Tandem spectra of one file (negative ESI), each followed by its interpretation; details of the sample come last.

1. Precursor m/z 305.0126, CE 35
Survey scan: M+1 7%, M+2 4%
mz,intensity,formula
59.0134,9,C2H3O2-
61.9880,11,
68.9953,72,CF3-
79.9569,17,
84.0086,11,
112.9850,100,C2F3O2-
155.0457,6,
Annotation: Ion formula C8H8F3O9-; adduct and structure open. Another ion of the same compound would help confirm this. Observed at 260 s.

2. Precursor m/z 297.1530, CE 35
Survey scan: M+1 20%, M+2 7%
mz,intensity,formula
78.9586,11,
79.9569,5,
183.0114,100,C8H7O3S-
184.0192,26,C8H8O3S-•
197.0269,5,C9H9O3S-
297.1520,82,C16H25O3S- precursor
Annotation: C16H25O3S-; most likely C16H26O3S as [M-H]-. No structure assigned. Observed at 260 s.
Structure candidates for C16H26O3S [M-H]-, most likely first: 4-decan-3-ylbenzenesulfonic acid, CCCCCCCC(CC)c1ccc(S(=O)(=O)O)cc1 0.12; 4-decan-2-ylbenzenesulfonic acid, CCCCCCCCC(C)c1ccc(S(=O)(=O)O)cc1 0.07; 4-decylbenzenesulfonic acid, CCCCCCCCCCc1ccc(S(=O)(=O)O)cc1 0.05; 4-decan-5-ylbenzenesulfonic acid, CCCCCC(CCCC)c1ccc(S(=O)(=O)O)cc1 0.04; C10-LAS, CCCCCCC(CCC)c1ccc(S(=O)(=O)O)cc1 0.04; other 0.68

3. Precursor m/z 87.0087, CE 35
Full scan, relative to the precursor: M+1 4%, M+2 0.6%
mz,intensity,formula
41.0029,42,C2HO- (loss of CH2O2)
43.0185,67,C2H3O- (loss of CO2)
59.0134,4,C2H3O2- (loss of CO)
87.0083,100,C3H3O3- precursor
Annotation: Ion formula C3H3O3-; adduct and structure open. Possibly formed in the source. Observed at 258 s.

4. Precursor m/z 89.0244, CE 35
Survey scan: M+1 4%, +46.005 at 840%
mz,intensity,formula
41.0028,25,C2HO- (loss of CH4O2)
43.0185,100,C2H3O- (loss of CH2O2)
89.0239,49,C3H5O3- precursor
Annotation: Ion formula C3H5O3-; adduct and structure open. Observed at 251 s.

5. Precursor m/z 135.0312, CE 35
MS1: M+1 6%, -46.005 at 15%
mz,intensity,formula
65.0141,31,C3HN2- (loss of C2H2N2O)
66.0094,12,
92.0249,100,C4H2N3- (loss of HNCO)
135.0306,30,C5H3N4O- precursor
Annotation: Ion formula C5H3N4O-; adduct and structure open. Observed at 266 s.

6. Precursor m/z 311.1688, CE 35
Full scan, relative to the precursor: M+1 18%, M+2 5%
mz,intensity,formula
71.0247,6,
91.0549,7,C7H7-
147.0445,5,C9H7O2-
164.0711,4,
175.0869,5,
183.0113,100,C8H7O3S-
184.0192,22,C8H8O3S-•
197.0270,6,C9H9O3S-
311.1678,79,C17H27O3S- precursor
Annotation: C17H27O3S-; most likely C17H28O3S as [M-H]-. No structure assigned. Observed at 258 s.
Structure candidates for C17H28O3S [M-H]-, most likely first: 4-undecan-6-ylbenzenesulfonic acid, CCCCCC(CCCCC)c1ccc(S(=O)(=O)O)cc1 0.04; 4-undecan-2-ylbenzenesulfonic acid, CCCCCCCCCC(C)c1ccc(S(=O)(=O)O)cc1 0.04; 4-undecan-3-ylbenzenesulfonic acid, CCCCCCCCC(CC)c1ccc(S(=O)(=O)O)cc1 0.03; C11-LAS, CCCCCCC(CCCC)c1ccc(S(=O)(=O)O)cc1 0.03; other 0.86

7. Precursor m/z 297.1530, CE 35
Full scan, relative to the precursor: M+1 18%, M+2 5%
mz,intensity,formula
78.9586,10,
79.9570,6,
87.0082,6,C3H3O3-
183.0114,100,C8H7O3S-
184.0192,23,C8H8O3S-•
197.0271,6,C9H9O3S-
297.1521,91,C16H25O3S- precursor
Annotation: C16H25O3S-; most likely C16H26O3S as [M-H]-. No structure assigned. Likely class: Benzene and substituted derivatives. Observed at 264 s.
Structure candidates for C16H26O3S [M-H]-, most likely first: 4-decan-3-ylbenzenesulfonic acid, CCCCCCCC(CC)c1ccc(S(=O)(=O)O)cc1 0.12; 4-decan-2-ylbenzenesulfonic acid, CCCCCCCCC(C)c1ccc(S(=O)(=O)O)cc1 0.07; 4-decylbenzenesulfonic acid, CCCCCCCCCCc1ccc(S(=O)(=O)O)cc1 0.05; 4-decan-5-ylbenzenesulfonic acid, CCCCCC(CCCC)c1ccc(S(=O)(=O)O)cc1 0.04; C10-LAS, CCCCCCC(CCC)c1ccc(S(=O)(=O)O)cc1 0.04; other 0.68

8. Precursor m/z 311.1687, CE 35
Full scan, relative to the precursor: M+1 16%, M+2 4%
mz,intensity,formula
71.0247,7,
91.0548,10,C7H7-
147.0446,5,C9H7O2-
164.0709,5,
175.0870,6,
183.0113,100,C8H7O3S-
184.0192,21,C8H8O3S-•
197.0271,4,C9H9O3S-
311.1677,80,C17H27O3S- precursor
Annotation: C17H27O3S-; most likely C17H28O3S as [M-H]-. No structure assigned. Observed at 262 s.
Structure candidates for C17H28O3S [M-H]-, most likely first: 4-undecan-6-ylbenzenesulfonic acid, CCCCCC(CCCCC)c1ccc(S(=O)(=O)O)cc1 0.04; 4-undecan-2-ylbenzenesulfonic acid, CCCCCCCCCC(C)c1ccc(S(=O)(=O)O)cc1 0.04; 4-undecan-3-ylbenzenesulfonic acid, CCCCCCCCC(CC)c1ccc(S(=O)(=O)O)cc1 0.03; C11-LAS, CCCCCCC(CCCC)c1ccc(S(=O)(=O)O)cc1 0.03; other 0.86

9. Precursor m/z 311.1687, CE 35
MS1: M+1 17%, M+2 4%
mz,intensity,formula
71.0246,8,
91.0548,10,C7H7-
147.0445,6,C9H7O2-
164.0710,5,
175.0870,7,
183.0113,100,C8H7O3S-
184.0191,21,C8H8O3S-•
197.0270,4,C9H9O3S-
311.1677,79,C17H27O3S- precursor
Annotation: C17H27O3S-; most likely C17H28O3S as [M-H]-. No structure assigned. Observed at 267 s.
Structure candidates for C17H28O3S [M-H]-, most likely first: 4-undecan-6-ylbenzenesulfonic acid, CCCCCC(CCCCC)c1ccc(S(=O)(=O)O)cc1 0.04; 4-undecan-2-ylbenzenesulfonic acid, CCCCCCCCCC(C)c1ccc(S(=O)(=O)O)cc1 0.04; 4-undecan-3-ylbenzenesulfonic acid, CCCCCCCCC(CC)c1ccc(S(=O)(=O)O)cc1 0.03; C11-LAS, CCCCCCC(CCCC)c1ccc(S(=O)(=O)O)cc1 0.03; other 0.86

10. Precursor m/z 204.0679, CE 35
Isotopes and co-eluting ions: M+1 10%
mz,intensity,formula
41.9982,7,CNO-
44.9978,13,CHO2-
59.0134,31,C2H3O2-
72.9927,70,C2HO3-
74.0005,10,
75.0083,14,C2H3O3-
83.9304,18,
83.9329,5,
97.9843,5,
111.9559,6,
116.0500,82,C8H6N- (loss of C3H4O3)
128.0499,53,C9H6N- (loss of C2H4O3)
130.0656,70,C9H8N- (loss of C2H2O3)
140.8928,5,
142.0656,46,C10H8N- (loss of CH2O3)
158.0605,100,C10H8NO- (loss of CH2O2)
186.0553,18,C11H8NO2- (loss of H2O)
204.0657,34,C11H10NO3- precursor
Annotation: Ion formula C11H10NO3-; adduct and structure open. Likely class: Indoles and derivatives. Observed at 261 s.

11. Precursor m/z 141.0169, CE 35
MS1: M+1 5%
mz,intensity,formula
41.0029,100,C2HO-
43.0185,48,C2H3O- (loss of C2H3NaO3)
53.0028,44,C3HO- (loss of CH5NaO3)
59.0134,19,C2H3O2- (loss of C2H3NaO2)
68.9978,9,C3HO2- (loss of CH5NaO2)
71.0135,21,C3H3O2- (loss of CH3NaO2)
83.9307,4,
87.0083,7,C3H3O3- (loss of CH3NaO)
96.9926,8,
112.9875,7,
124.9874,9,
Annotation: Ion formula C4H6NaO4-; adduct and structure open. Another ion of the same compound would help confirm this. Observed at 260 s.

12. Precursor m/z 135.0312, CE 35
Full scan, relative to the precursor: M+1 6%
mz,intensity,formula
65.0141,31,C3HN2- (loss of C2H2N2O)
66.0094,12,
92.0249,100,C4H2N3- (loss of HNCO)
135.0306,30,C5H3N4O- precursor
Annotation: Ion formula C5H3N4O-; adduct and structure open. Observed at 255 s.

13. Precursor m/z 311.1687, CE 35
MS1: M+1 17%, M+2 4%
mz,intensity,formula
71.0247,5,
91.0549,6,C7H7-
147.0446,4,C9H7O2-
175.0871,4,
183.0114,100,C8H7O3S-
184.0192,19,C8H8O3S-•
197.0270,6,C9H9O3S-
311.1678,81,C17H27O3S- precursor
Annotation: C17H27O3S-; most likely C17H28O3S as [M-H]-. No structure assigned. Likely class: Benzene and substituted derivatives. Observed at 253 s.
Structure candidates for C17H28O3S [M-H]-, most likely first: 4-undecan-6-ylbenzenesulfonic acid, CCCCCC(CCCCC)c1ccc(S(=O)(=O)O)cc1 0.04; 4-undecan-2-ylbenzenesulfonic acid, CCCCCCCCCC(C)c1ccc(S(=O)(=O)O)cc1 0.04; 4-undecan-3-ylbenzenesulfonic acid, CCCCCCCCC(CC)c1ccc(S(=O)(=O)O)cc1 0.03; C11-LAS, CCCCCCC(CCCC)c1ccc(S(=O)(=O)O)cc1 0.03; other 0.86

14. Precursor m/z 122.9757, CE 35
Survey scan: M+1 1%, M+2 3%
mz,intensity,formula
79.9569,100,
94.9804,19,CH3O3S- (loss of CO)
122.9752,11,C2H3O4S- precursor
Annotation: C2H3O4S-; most likely C2H4O4S as [M-H]-. No structure assigned. Observed at 257 s.
Structure candidates for C2H4O4S [M-H]-, most likely first: Sulfoacetaldehyde, O=CCS(=O)(=O)O 0.48; oxirane-2-sulfonic acid, O=S(=O)(O)C1CO1 0.04; other 0.48

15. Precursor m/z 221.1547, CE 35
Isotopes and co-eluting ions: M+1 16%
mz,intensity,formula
59.0134,20,C2H3O2-
61.9880,5,
67.0075,3,
73.0291,7,C3H5O2-
87.0083,4,
118.9193,3,
164.0835,4,C10H12O2-•
221.1537,100,C14H21O2- precursor
Annotation: Ion formula C14H21O2-; adduct and structure open. Observed at 263 s.

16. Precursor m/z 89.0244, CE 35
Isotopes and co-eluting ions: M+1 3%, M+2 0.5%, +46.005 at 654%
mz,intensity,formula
41.0029,28,C2HO- (loss of CH4O2)
43.0185,100,C2H3O- (loss of CH2O2)
89.0240,48,C3H5O3- precursor
Annotation: Ion formula C3H5O3-; adduct and structure open. Observed at 266 s.

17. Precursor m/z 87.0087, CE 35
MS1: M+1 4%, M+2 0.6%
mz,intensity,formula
41.0029,46,C2HO- (loss of CH2O2)
43.0185,71,C2H3O- (loss of CO2)
59.0135,3,C2H3O2- (loss of CO)
87.0083,100,C3H3O3- precursor
Annotation: Ion formula C3H3O3-; adduct and structure open. Observed at 253 s.

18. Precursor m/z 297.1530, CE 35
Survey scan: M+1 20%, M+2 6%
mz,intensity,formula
59.0135,4,C2H3O2-
78.9586,11,
79.9570,5,
87.0084,5,C3H3O3-
117.0554,4,C5H9O3-
119.0498,4,C8H7O-
183.0114,100,C8H7O3S-
184.0193,23,C8H8O3S-•
197.0266,4,C9H9O3S-
297.1521,88,C16H25O3S- precursor
Annotation: C16H25O3S-; most likely C16H26O3S as [M-H]-. No structure assigned. Observed at 250 s.
Structure candidates for C16H26O3S [M-H]-, most likely first: 4-decan-3-ylbenzenesulfonic acid, CCCCCCCC(CC)c1ccc(S(=O)(=O)O)cc1 0.12; 4-decan-2-ylbenzenesulfonic acid, CCCCCCCCC(C)c1ccc(S(=O)(=O)O)cc1 0.07; 4-decylbenzenesulfonic acid, CCCCCCCCCCc1ccc(S(=O)(=O)O)cc1 0.05; 4-decan-5-ylbenzenesulfonic acid, CCCCCC(CCCC)c1ccc(S(=O)(=O)O)cc1 0.04; C10-LAS, CCCCCCC(CCC)c1ccc(S(=O)(=O)O)cc1 0.04; other 0.68

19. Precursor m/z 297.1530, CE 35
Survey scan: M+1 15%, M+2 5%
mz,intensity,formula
78.9586,10,
79.9570,5,
183.0113,100,C8H7O3S-
184.0193,21,C8H8O3S-•
297.1520,79,C16H25O3S- precursor
Annotation: C16H25O3S-; most likely C16H26O3S as [M-H]-. No structure assigned. Likely class: Benzene and substituted derivatives. Observed at 255 s.
Structure candidates for C16H26O3S [M-H]-, most likely first: 4-decan-3-ylbenzenesulfonic acid, CCCCCCCC(CC)c1ccc(S(=O)(=O)O)cc1 0.12; 4-decan-2-ylbenzenesulfonic acid, CCCCCCCCC(C)c1ccc(S(=O)(=O)O)cc1 0.07; 4-decylbenzenesulfonic acid, CCCCCCCCCCc1ccc(S(=O)(=O)O)cc1 0.05; 4-decan-5-ylbenzenesulfonic acid, CCCCCC(CCCC)c1ccc(S(=O)(=O)O)cc1 0.04; C10-LAS, CCCCCCC(CCC)c1ccc(S(=O)(=O)O)cc1 0.04; other 0.68

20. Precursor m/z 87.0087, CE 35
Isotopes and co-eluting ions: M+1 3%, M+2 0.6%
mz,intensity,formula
41.0029,40,C2HO- (loss of CH2O2)
43.0185,68,C2H3O- (loss of CO2)
59.0134,3,C2H3O2- (loss of CO)
87.0083,100,C3H3O3- precursor
Annotation: Ion formula C3H3O3-; adduct and structure open. Observed at 263 s.

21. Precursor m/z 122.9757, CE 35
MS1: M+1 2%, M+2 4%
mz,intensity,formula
79.9569,100,
94.9804,17,CH3O3S- (loss of CO)
122.9752,12,C2H3O4S- precursor
Annotation: C2H3O4S-; most likely C2H4O4S as [M-H]-. No structure assigned. Observed at 266 s.
Structure candidates for C2H4O4S [M-H]-, most likely first: Sulfoacetaldehyde, O=CCS(=O)(=O)O 0.48; oxirane-2-sulfonic acid, O=S(=O)(O)C1CO1 0.04; other 0.48

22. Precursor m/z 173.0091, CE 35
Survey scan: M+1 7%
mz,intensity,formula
41.0029,100,C2HO-
41.9982,10,
43.0185,31,C2H3O-
53.0029,9,C3HO-
55.0185,20,C3H3O-
57.0342,12,C3H5O-
59.0134,34,C2H3O2-
61.9881,9,
68.9954,55,
71.0134,83,C3H3O2-
87.0086,9,C3H3O3- (loss of C3H2O3)
92.0252,9,
99.0083,17,C4H3O3- (loss of C2H2O3)
112.9879,10,C4HO4- (loss of C2H4O2)
124.9876,11,
135.0305,13,
142.9982,16,C5H3O5- (loss of CH2O)
154.9466,10,
Annotation: C6H5O6-; most likely C6H6O6 as [M-H]-. No structure assigned. Observed at 260 s.
Structure candidates for C6H6O6 [M-H]-, most likely first: Dehydroascorbic acid, O=C1OC(C(O)CO)C(=O)C1=O 0.36; other 0.64

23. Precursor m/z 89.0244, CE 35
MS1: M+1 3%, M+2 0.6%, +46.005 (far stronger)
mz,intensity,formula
41.0029,28,C2HO- (loss of CH4O2)
43.0185,100,C2H3O- (loss of CH2O2)
89.0240,46,C3H5O3- precursor
Annotation: Ion formula C3H5O3-; adduct and structure open. Observed at 261 s.

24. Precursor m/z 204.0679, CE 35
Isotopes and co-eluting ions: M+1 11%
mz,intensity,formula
41.9981,7,CNO-
44.9978,14,CHO2-
59.0134,34,C2H3O2-
72.9927,58,C2HO3-
74.0006,9,
75.0084,13,C2H3O3-
83.9304,14,
88.9541,5,
101.9240,6,
116.0500,83,C8H6N- (loss of C3H4O3)
128.0500,51,C9H6N- (loss of C2H4O3)
130.0656,61,C9H8N- (loss of C2H2O3)
142.0655,43,C10H8N- (loss of CH2O3)
143.9516,7,
158.0604,100,C10H8NO- (loss of CH2O2)
159.1689,5,
186.0553,17,C11H8NO2- (loss of H2O)
204.0656,36,C11H10NO3- precursor
Annotation: Ion formula C11H10NO3-; adduct and structure open. Observed at 256 s.

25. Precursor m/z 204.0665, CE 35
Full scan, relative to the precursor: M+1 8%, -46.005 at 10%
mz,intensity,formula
41.9981,9,
44.9979,13,CHO2-
59.0134,62,
72.9927,64,C2HO3-
74.0005,10,
75.0085,17,C2H3O3-
83.9305,22,
101.9239,11,
116.0500,100,C8H6N- (*c1c[nH]c2ccccc12)
128.0500,42,C9H6N- (*Cc1c[nH]c2ccccc12)
130.0656,70,C9H8N- (*Cc1c[nH]c2ccccc12)
142.0656,55,C10H8N- (loss of CH2O3)
158.0604,86,C10H8NO- (loss of CH2O2)
186.0551,27,C11H8NO2- (loss of H2O)
198.9820,8,
204.0658,42,C11H10NO3- precursor
Annotation: C11H11NO3, seen as [M-H]-. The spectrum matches Indolelactic acid, O=C(O)C(O)Cc1c[nH]c2ccccc12 (MSI level 2). Observed at 251 s.

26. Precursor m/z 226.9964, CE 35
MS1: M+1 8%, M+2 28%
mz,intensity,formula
43.0186,11,C2H3O-
57.0342,30,C3H5O-
59.0134,43,C2H3O2-
68.9953,60,
71.0134,100,C3H3O2-
71.0498,14,C4H7O-
73.0292,8,C3H5O2-
83.0133,19,C4H3O2-
85.0291,11,C4H5O2-
87.0083,66,C3H3O3-
99.0083,89,C4H3O3-
99.9253,6,
111.0082,29,C5H3O3-
112.9874,74,C4HO4-
116.9279,58,
117.0551,28,
129.0187,7,C5H5O4- (loss of CH3ClO3)
142.9981,9,C5H3O5- (loss of CH5ClO2)
Annotation: C6H8ClO7-; most likely C6H8O7 as [M+Cl]-. No structure assigned. Another ion of the same compound would help confirm this. Observed at 254 s.

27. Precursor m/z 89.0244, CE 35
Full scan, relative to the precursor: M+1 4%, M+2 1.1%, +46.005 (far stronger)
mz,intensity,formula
41.0029,24,C2HO- (loss of CH4O2)
43.0185,100,C2H3O- (loss of CH2O2)
89.0239,51,C3H5O3- precursor
Annotation: Ion formula C3H5O3-; adduct and structure open. Observed at 256 s.

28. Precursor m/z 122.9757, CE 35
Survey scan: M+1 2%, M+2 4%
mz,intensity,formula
79.9569,100,
94.9803,16,CH3O3S- (loss of CO)
122.9751,11,C2H3O4S- precursor
Annotation: C2H3O4S-; most likely C2H4O4S as [M-H]-. No structure assigned. Likely class: Organic sulfonic acids and derivatives. Observed at 262 s.
Structure candidates for C2H4O4S [M-H]-, most likely first: Sulfoacetaldehyde, O=CCS(=O)(=O)O 0.48; oxirane-2-sulfonic acid, O=S(=O)(O)C1CO1 0.04; other 0.48

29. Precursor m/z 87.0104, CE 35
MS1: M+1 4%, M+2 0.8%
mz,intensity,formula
41.0029,38,C2HO- (loss of CH2O2)
43.0185,66,C2H3O- (loss of CO2)
59.0134,4,C2H3O2- (loss of CO)
87.0083,100,C3H3O3- precursor
Annotation: Ion formula C3H3O3-; adduct and structure open. Observed at 265 s.

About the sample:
Sample origin: Homo sapiens
MS platform: Thermo Orbitrap Fusion Lumos Tribrid
Time: day 28 after CAR T infusion
Material: bone marrow serum
Treatment: CD19 CAR T cell therapy
Method: HILIC negative
Clinical group: leukemia, long-term responder to CD19 CAR T therapy
Sample metadata: outcome: Long-term responders
Title: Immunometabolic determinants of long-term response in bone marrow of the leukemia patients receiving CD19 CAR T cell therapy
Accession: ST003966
